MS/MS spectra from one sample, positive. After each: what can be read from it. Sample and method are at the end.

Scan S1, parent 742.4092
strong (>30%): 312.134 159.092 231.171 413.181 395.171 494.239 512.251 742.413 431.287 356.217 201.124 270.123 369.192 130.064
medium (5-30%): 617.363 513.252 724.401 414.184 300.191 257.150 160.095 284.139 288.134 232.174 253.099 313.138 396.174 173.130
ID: C37H56N7O9+; most likely C37H55N7O9 as [M+H]+. No structure assigned. Likely class: Peptidomimetics. (p = 0.93). Elutes at 453 s.
Peak assignments: m/z 130.064 C9H8N+ | m/z 159.092 C10H11N2+ | m/z 173.130 C13H17+ | m/z 724.401 C37H54N7O8+ loss of H2O | m/z 742.413 C37H56N7O9+ (precursor)

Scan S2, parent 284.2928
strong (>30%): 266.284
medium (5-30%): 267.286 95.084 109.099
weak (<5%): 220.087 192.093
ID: C18H38NO+; most likely C18H37NO as [M+H]+. No structure assigned. (p = 0.93). Elutes at 599 s.
Peak assignments: m/z 95.084 C7H11+ | m/z 109.099 C8H13+ | m/z 266.284 C18H36N+ loss of H2O
Structure candidates for C18H37NO [M+H]+, most likely first: N-octadecylidenehydroxylamine, CCCCCCCCCCCCCCCCCC=NO (0.32) | N-octadecan-2-ylidenehydroxylamine, CCCCCCCCCCCCCCCCC(C)=NO (0.13) | none of these (0.55)

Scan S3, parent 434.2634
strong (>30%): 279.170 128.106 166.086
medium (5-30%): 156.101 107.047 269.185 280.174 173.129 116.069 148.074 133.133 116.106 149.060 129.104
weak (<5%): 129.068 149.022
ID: C23H36N3O5+; most likely C23H35N3O5 as [M+H]+. No structure assigned. Likely class: Carboxylic acids and derivatives. (p = 0.98). Elutes at 346 s.
Peak assignments: m/z 107.047 C7H7O+ | m/z 116.069 C5H10NO2+ | m/z 116.106 C6H14NO+ | m/z 128.106 C7H14NO+ | m/z 129.068 C10H9+ | m/z 133.133 C6H17N2O+ | m/z 148.074 C9H10NO+ | m/z 149.022 C8H5O3+ | m/z 149.060 C9H9O2+ | m/z 156.101 C8H14NO2+ | m/z 166.086 C9H12NO2+ | m/z 173.129 C13H17+
Structure candidates for C23H35N3O5 [M+H]+, most likely first: CC(=O)NC(CC(C)C)C(=O)NC(CC(C)C)C(=O)NC(C=O)Cc1ccc(O)cc1 (in silico) (0.13) | none of these (0.87)

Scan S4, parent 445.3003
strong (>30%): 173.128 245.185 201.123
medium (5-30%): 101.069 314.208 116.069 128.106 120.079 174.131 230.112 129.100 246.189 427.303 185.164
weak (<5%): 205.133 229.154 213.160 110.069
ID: C21H41N4O6+; most likely C21H40N4O6 as [M+H]+. No structure assigned. (p = 0.96). Elutes at 342 s.
Peak assignments: m/z 101.069 C4H9N2O+ | m/z 110.069 C5H8N3+ | m/z 116.069 C5H10NO2+ | m/z 120.079 C8H10N+ | m/z 128.106 C7H14NO+ | m/z 173.128 C8H17N2O2+ | m/z 185.164 C10H21N2O+ | m/z 205.133 C12H17N2O+ | m/z 230.112 C9H16N3O4+ | m/z 245.185 C12H25N2O3+

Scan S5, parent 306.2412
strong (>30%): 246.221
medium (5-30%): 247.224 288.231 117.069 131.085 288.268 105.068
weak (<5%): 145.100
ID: Composition C19H32NO2+; not identified further. (p = 0.98). Elutes at 572 s.
Peak assignments: m/z 105.068 C8H9+ | m/z 117.069 C9H9+ | m/z 131.085 C10H11+ | m/z 145.100 C11H13+ | m/z 246.221 C17H28N+ loss of C2H4O2 | m/z 288.231 C19H30NO+ loss of H2O

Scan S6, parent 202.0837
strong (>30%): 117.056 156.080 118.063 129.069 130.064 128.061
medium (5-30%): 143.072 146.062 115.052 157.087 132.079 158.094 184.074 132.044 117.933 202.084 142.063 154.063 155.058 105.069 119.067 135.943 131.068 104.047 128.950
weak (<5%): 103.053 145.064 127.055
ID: Composition C12H12NO2+; not identified further. (p = 0.91). Elutes at 180 s.
Peak assignments: m/z 103.053 C8H7+ loss of C4H5NO2 | m/z 105.069 C8H9+ loss of C4H3NO2 | m/z 115.052 C9H7+ loss of C3H5NO2 | m/z 118.063 C8H8N+ loss of C4H4O2 | m/z 127.055 C10H7+ loss of C2H5NO2 | m/z 129.069 C10H9+ loss of C2H3NO2 | m/z 130.064 C9H8N+ loss of C3H4O2 | m/z 132.044 C8H6NO+ loss of C4H6O | m/z 132.079 C9H10N+ loss of C3H2O2 | m/z 142.063 C10H8N+ loss of C2H4O2 | m/z 145.064 C10H9O+ loss of C2H3NO | m/z 154.063 C11H8N+ loss of CH4O2 | m/z 156.080 C11H10N+ loss of CH2O2 | m/z 158.094 C11H12N+ loss of CO2 | m/z 184.074 C12H10NO+ loss of H2O | m/z 202.084 C12H12NO2+ (precursor)

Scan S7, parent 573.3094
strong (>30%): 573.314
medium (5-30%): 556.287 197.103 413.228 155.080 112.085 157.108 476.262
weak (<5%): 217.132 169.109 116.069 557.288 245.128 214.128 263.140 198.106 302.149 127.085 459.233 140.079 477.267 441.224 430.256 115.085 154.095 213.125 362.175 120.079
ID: C27H41N8O6+; most likely C27H40N8O6 as [M+H]+. No structure assigned. Likely class: Polypeptides. (p = 0.95). Elutes at 245 s.
Peak assignments: m/z 112.085 C5H10N3+ | m/z 115.085 C5H11N2O+ | m/z 116.069 C5H10NO2+ | m/z 120.079 C8H10N+ | m/z 127.085 C6H11N2O+ | m/z 154.095 C7H12N3O+ | m/z 155.080 C7H11N2O2+ | m/z 157.108 C6H13N4O+ | m/z 197.103 C8H13N4O2+ | m/z 213.125 C15H17O+ | m/z 214.128 C8H16N5O2+ | m/z 217.132 C13H17N2O+ | m/z 263.140 C19H19O+ | m/z 459.233 C22H31N6O5+ | m/z 476.262 C22H34N7O5+ loss of C5H7NO | m/z 556.287 C27H38N7O6+ loss of NH3 | m/z 573.314 C27H41N8O6+ (precursor)
Structure candidates for C27H40N8O6 [M+H]+, most likely first: NC(N)=NCCCC(N)C(=O)NCC(=O)N1CCCC1C(=O)NC(Cc1ccccc1)C(=O)N1CCCC1C(=O)O (0.10) | none of these (0.90)

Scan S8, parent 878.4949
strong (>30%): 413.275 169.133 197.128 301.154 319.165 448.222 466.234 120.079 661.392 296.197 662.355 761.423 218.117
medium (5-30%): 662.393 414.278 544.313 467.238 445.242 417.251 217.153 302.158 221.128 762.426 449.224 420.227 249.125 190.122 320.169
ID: Level 3: related to the [M+H]+ ion of xentrivalpeptide A, CC(C)C(NC(=O)Cc1ccccc1)C(=O)NC1C(=O)NC(Cc2ccccc2)C(=O)N2CCCC2C(=O)NC(C(C)C)C(=O)NC(C(C)C)C(=O)NC(C(C)C)C(=O)OC1C, with +H2O (+18.0106 Da). That gives C46H68N7O10+. The formula is firmer than the structure. Elutes at 493 s.
Peak assignments: m/z 120.079 C8H10N+ | m/z 169.133 C9H17N2O+ | m/z 190.122 C12H16NO+ | m/z 217.153 C10H21N2O3+ | m/z 218.117 C13H16NO2+

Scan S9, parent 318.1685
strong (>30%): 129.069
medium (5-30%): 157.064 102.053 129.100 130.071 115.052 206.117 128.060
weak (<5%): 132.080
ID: Composition C18H24NO4+; not identified further. (p = 0.99). Elutes at 472 s.
Peak assignments: m/z 102.053 C4H8NO2+ | m/z 115.052 C9H7+ | m/z 129.069 C10H9+ | m/z 132.080 C9H10N+ | m/z 157.064 C11H9O+ | m/z 206.117 C12H16NO2+

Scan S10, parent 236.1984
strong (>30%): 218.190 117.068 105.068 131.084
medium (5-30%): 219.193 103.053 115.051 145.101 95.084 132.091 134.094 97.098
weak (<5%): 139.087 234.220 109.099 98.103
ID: C15H26NO+; most likely C15H25NO as [M+H]+. No structure assigned. (p = 0.94). Elutes at 428 s.
Peak assignments: m/z 95.084 C7H11+ | m/z 103.053 C8H7+ | m/z 105.068 C8H9+ | m/z 109.099 C8H13+ | m/z 115.051 C9H7+ | m/z 117.068 C9H9+ | m/z 134.094 C9H12N+ | m/z 218.190 C15H24N+ loss of H2O

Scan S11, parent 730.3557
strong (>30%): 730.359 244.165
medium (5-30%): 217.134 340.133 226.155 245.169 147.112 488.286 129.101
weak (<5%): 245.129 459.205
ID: C35H52N7O8S+; most likely C35H51N7O8S as [M+H]+. No structure assigned. (p = 0.96). Elutes at 300 s.
Peak assignments: m/z 147.112 C6H15N2O2+ | m/z 730.359 C35H52N7O8S+ (precursor)
Structure candidates for C35H51N7O8S [M+H]+, most likely first: CSCCC(NC(=O)C1CCC(=O)N1)C(=O)N1CCCC1C(=O)NC(Cc1ccccc1)C(=O)N1CCCC1C(=O)NC(CCCCN)C(=O)O (in silico) (0.23) | none of these (0.77)

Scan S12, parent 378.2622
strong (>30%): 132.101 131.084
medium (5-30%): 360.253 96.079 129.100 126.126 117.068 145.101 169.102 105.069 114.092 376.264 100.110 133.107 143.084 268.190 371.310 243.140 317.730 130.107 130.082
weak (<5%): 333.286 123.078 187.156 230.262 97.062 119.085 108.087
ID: Composition C22H36NO4+; not identified further. (p = 0.95). Elutes at 570 s.
Peak assignments: m/z 96.079 C6H10N+ | m/z 97.062 C6H9O+ | m/z 100.110 C6H14N+ | m/z 105.069 C8H9+ | m/z 114.092 C6H12NO+ | m/z 117.068 C9H9+ | m/z 119.085 C9H11+ | m/z 123.078 C8H11O+ | m/z 126.126 C8H16N+ | m/z 131.084 C10H11+ | m/z 132.101 C6H14NO2+ | m/z 143.084 C11H11+ | m/z 145.101 C11H13+ | m/z 268.190 C15H26NO3+ | m/z 360.253 C22H34NO3+ loss of H2O

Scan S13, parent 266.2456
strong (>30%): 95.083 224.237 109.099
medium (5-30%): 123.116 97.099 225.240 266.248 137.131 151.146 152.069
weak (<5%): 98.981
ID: Composition C17H32NO+; not identified further. (p = 0.99). Elutes at 605 s.
Peak assignments: m/z 95.083 C7H11+ | m/z 97.099 C7H13+ | m/z 109.099 C8H13+ | m/z 123.116 C9H15+ | m/z 137.131 C10H17+ | m/z 151.146 C11H19+ | m/z 224.237 C15H30N+ loss of C2H2O | m/z 266.248 C17H32NO+ (precursor)

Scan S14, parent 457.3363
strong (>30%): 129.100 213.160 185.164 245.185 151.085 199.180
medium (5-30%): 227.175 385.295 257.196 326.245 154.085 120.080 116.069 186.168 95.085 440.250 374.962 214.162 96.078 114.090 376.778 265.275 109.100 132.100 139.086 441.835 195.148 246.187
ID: C23H45N4O5+; most likely C23H44N4O5 as [M+H]+. No structure assigned. (p = 0.98). Elutes at 428 s.
Peak assignments: m/z 95.085 C7H11+ | m/z 96.078 C6H10N+ | m/z 109.100 C8H13+ | m/z 114.090 C6H12NO+ | m/z 116.069 C5H10NO2+ | m/z 120.080 C8H10N+ | m/z 132.100 C6H14NO2+ | m/z 139.086 C7H11N2O+ | m/z 151.085 C8H11N2O+ | m/z 154.085 C8H12NO2+ | m/z 185.164 C10H21N2O+ | m/z 195.148 C11H19N2O+ | m/z 199.180 C11H23N2O+ | m/z 257.196 C12H25N4O2+ | m/z 326.245 C22H32NO+

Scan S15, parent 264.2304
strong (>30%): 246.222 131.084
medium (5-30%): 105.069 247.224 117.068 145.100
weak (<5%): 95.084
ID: C17H30NO+; most likely C17H29NO as [M+H]+. No structure assigned. (p = 0.97). Elutes at 493 s.
Peak assignments: m/z 95.084 C7H11+ | m/z 105.069 C8H9+ | m/z 117.068 C9H9+ | m/z 131.084 C10H11+ | m/z 145.100 C11H13+ | m/z 246.222 C17H28N+ loss of H2O

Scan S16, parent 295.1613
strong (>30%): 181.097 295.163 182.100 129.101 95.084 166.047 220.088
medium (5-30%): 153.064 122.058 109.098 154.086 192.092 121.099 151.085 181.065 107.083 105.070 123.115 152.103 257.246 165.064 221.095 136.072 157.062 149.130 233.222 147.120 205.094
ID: Not annotated. Elutes at 461 s.

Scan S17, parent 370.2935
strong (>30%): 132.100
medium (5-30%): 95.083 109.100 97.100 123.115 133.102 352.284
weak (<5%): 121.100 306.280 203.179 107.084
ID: Tentative composition C21H40NO4+. Likely class: Carboxylic acids and derivatives. (p = 0.80). Elutes at 629 s.
Peak assignments: m/z 95.083 C7H11+ | m/z 97.100 C7H13+ | m/z 107.084 C8H11+ | m/z 109.100 C8H13+ | m/z 121.100 C9H13+ | m/z 123.115 C9H15+ | m/z 132.100 C6H14NO2+ | m/z 203.179 C15H23+ | m/z 306.280 C20H36NO+ loss of CH2O2 + H2O | m/z 352.284 C21H38NO3+ loss of H2O

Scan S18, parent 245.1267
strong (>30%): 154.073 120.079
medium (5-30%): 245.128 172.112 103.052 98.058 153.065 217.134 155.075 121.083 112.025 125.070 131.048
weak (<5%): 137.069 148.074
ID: Composition C14H17N2O2+; not identified further. Likely class: Carboxylic acids and derivatives. (p = 1.00). Elutes at 265 s.
Peak assignments: m/z 98.058 C5H8NO+ | m/z 103.052 C8H7+ | m/z 120.079 C8H10N+ | m/z 125.070 C6H9N2O+ | m/z 131.048 C9H7O+ | m/z 137.069 C7H9N2O+ | m/z 148.074 C9H10NO+ loss of C5H7NO | m/z 153.065 C7H9N2O2+ loss of C7H8 | m/z 172.112 C12H14N+ loss of C2H3NO2 | m/z 217.134 C13H17N2O+ loss of CO | m/z 245.128 C14H17N2O2+ (precursor)

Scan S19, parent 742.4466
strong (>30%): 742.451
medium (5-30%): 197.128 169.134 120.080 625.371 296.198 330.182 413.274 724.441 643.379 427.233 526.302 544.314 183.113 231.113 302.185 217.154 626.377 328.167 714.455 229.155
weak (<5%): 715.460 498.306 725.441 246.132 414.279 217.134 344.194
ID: C38H60N7O8+; most likely C38H59N7O8 as [M+H]+. No structure assigned. Likely class: Peptidomimetics. (p = 0.96). Elutes at 404 s.
Peak assignments: m/z 120.080 C8H10N+ | m/z 169.134 C9H17N2O+ | m/z 183.113 C9H15N2O2+ | m/z 197.128 C10H17N2O2+ | m/z 217.154 C10H21N2O3+ | m/z 643.379 C33H51N6O7+ loss of C5H9NO | m/z 714.455 C37H60N7O7+ loss of CO | m/z 742.451 C38H60N7O8+ (precursor)
Structure candidates for C38H59N7O8 [M+H]+, most likely first: CC(C)C(N)C(=O)NC1C(=O)NC(Cc2ccccc2)C(=O)N2CCCC2C(=O)NC(C(C)C)C(=O)NC(C(C)C)C(=O)NC(C(C)C)C(=O)OC1C (in silico) (0.14) | none of these (0.86)

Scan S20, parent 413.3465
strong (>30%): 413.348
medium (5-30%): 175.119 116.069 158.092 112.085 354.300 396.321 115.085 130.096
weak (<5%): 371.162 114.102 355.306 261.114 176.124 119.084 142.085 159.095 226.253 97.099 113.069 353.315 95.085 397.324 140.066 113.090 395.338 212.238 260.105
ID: [M+H]+ of C16:0 N-Acyl Arginine (C22H44N4O3); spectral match. CCCCCCCCCCCCCCCC(=O)NC(CCCN=C(N)N)C(=O)O Chain isomers are possible. Elutes at 614 s.
Peak assignments: m/z 95.085 C7H11+ | m/z 97.099 C7H13+ | m/z 112.085 C5H10N3+ | m/z 113.069 C5H9N2O+ | m/z 114.102 C5H12N3+ | m/z 115.085 C5H11N2O+ | m/z 116.069 C5H10NO2+ | m/z 130.096 C5H12N3O+ | m/z 158.092 C6H12N3O2+ | m/z 353.315 C21H41N2O2+ loss of CH4N2O | m/z 354.300 C21H40NO3+ loss of CH5N3 | m/z 355.306 C19H39N4O2+ loss of C3H6O | m/z 395.338 C22H43N4O2+ loss of H2O | m/z 396.321 C22H42N3O3+ loss of NH3 | m/z 413.348 C22H45N4O3+ (precursor)

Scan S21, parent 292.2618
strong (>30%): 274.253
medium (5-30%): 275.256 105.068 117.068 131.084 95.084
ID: C19H34NO+; most likely C19H33NO as [M+H]+. No structure assigned. (p = 0.97). Elutes at 556 s.
Peak assignments: m/z 95.084 C7H11+ | m/z 105.068 C8H9+ | m/z 117.068 C9H9+ | m/z 131.084 C10H11+ | m/z 274.253 C19H32N+ loss of H2O

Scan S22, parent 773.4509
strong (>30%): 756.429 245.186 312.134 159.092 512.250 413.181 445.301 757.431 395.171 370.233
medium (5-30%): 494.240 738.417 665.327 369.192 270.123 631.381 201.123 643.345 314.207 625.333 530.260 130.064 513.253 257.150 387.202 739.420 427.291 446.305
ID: C38H61N8O9+; most likely C38H57N7O9 as [M+NH4]+. No structure assigned. Likely class: Peptidomimetics. (p = 0.97). Elutes at 476 s.
Peak assignments: m/z 130.064 C9H8N+ | m/z 159.092 C10H11N2+ | m/z 201.123 C9H17N2O3+ | m/z 530.260 C26H36N5O7+ | m/z 738.417 C38H56N7O8+ loss of H2O + NH3 | m/z 756.429 C38H58N7O9+ loss of NH3
Structure candidates for C38H57N7O9 [M+NH4]+, most likely first: CCC(C)C1NC(=O)C(C(C)C)NC(=O)C(C(C)O)NC(=O)C(Cc2c[nH]c3ccccc23)NC(=O)C(NC(C)=O)C(C)OC(=O)C(CC(C)C)NC1=O (0.32) | none of these (0.68)

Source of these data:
Organism: Xenorhabdus
Acquired on: impact
Preparation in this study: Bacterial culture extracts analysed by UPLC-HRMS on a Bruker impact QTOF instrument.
Dataset: Xenorhabdus Photorhabdus GoetheUni
